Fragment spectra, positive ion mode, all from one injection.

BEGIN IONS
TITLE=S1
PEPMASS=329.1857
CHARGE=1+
312.158 43
311.176 56 C19H23N2O2+
294.150 178 C19H20NO2+
207.113 61 C11H15N2O2+
190.087 62 C11H12NO2+
180.065 105
179.085 61 C14H11+
165.054 52
164.068 70
163.059 122
162.055 999 C9H8NO2+
135.043 37 C8H7O2+
134.061 82
91.055 112
END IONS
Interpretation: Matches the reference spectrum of labetalol. Formula C19H24N2O3, ion [M+H]+, structure CC(CCc1ccccc1)NCC(O)c1ccc(O)c(C(N)=O)c1. Class: Benzenoids / Benzene and substituted derivatives. It comes off at 3.7 min.

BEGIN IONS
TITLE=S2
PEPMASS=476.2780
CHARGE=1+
336.257 255
335.258 999 C21H35O3+
322.877 56
308.909 55
290.011 79
288.009 63
259.873 63
205.978 58
200.988 57
135.080 123 C9H11O+
121.099 77
119.085 56 C9H11+
98.987 65
94.073 54
END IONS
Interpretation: lysophosphatidylethanolamine; LPE 18:3; C23H42NO7P; [M+H]+. It comes off at 5.9 min.

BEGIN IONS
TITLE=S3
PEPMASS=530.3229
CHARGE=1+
390.311 328
389.308 999
358.314 81
299.004 62
285.088 54 C13H18O5P+
190.956 53
163.146 83
159.118 53 C12H15+
147.119 51
133.102 102 C10H13+
125.094 77
119.083 56
105.070 52 C8H9+
95.086 67 C7H11+
END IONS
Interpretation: Lipid: LPE 22:4 (C27H48NO7P, [M+H]+). It comes off at 6.7 min.

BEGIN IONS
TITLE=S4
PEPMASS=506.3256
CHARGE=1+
462.236 64
367.310 72
366.303 138
365.306 999 C23H41O3+
353.174 68 C15H30O7P+
352.183 91
351.183 133
343.114 64
301.962 67
292.275 72
291.263 67
133.105 70
123.112 64
120.964 65
END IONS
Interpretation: Lipid: LPE 20:2 (C25H48NO7P, [M+H]+). Double-bond position and branching are not determined. It comes off at 6.7 min.

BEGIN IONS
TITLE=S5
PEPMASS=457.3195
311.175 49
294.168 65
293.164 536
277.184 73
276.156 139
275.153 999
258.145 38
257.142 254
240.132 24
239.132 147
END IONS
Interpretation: Unknown. It comes off at 7.0 min.

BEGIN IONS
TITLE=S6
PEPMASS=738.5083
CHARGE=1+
601.520 999 C39H69O4+
599.507 37
598.499 74 C35H69NO4P+
597.490 237 C39H65O4+
339.288 37
337.275 71 C21H37O3+
263.239 108
185.076 58
184.074 221 C5H15NO4P+
149.133 44 C11H17+
123.119 35
121.102 48 C9H13+
109.102 51 C8H13+
81.070 34
END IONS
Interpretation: Composition C41H73NO8P+; not identified further. Class: Glycerophospholipids. Estimated probability 0.98. It comes off at 9.6 min.

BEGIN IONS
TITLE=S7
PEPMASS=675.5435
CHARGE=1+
673.471 42
577.518 32
435.189 35
422.297 32
383.196 42
365.121 43
337.171 38
266.302 34
213.113 33
185.078 135
184.074 999 C5H15NO4P+
155.007 73
END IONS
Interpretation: [M+H]+ of SM 32:1;O2, C37H75N2O6P (rule-based lipid annotation). Sum composition; the individual chains are not resolved. It comes off at 9.8 min.

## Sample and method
Source: Homo sapiens
MS platform: maXis
Clinical group: healthy
Extract: methanol-water (4:1)
Material: breast milk
Method: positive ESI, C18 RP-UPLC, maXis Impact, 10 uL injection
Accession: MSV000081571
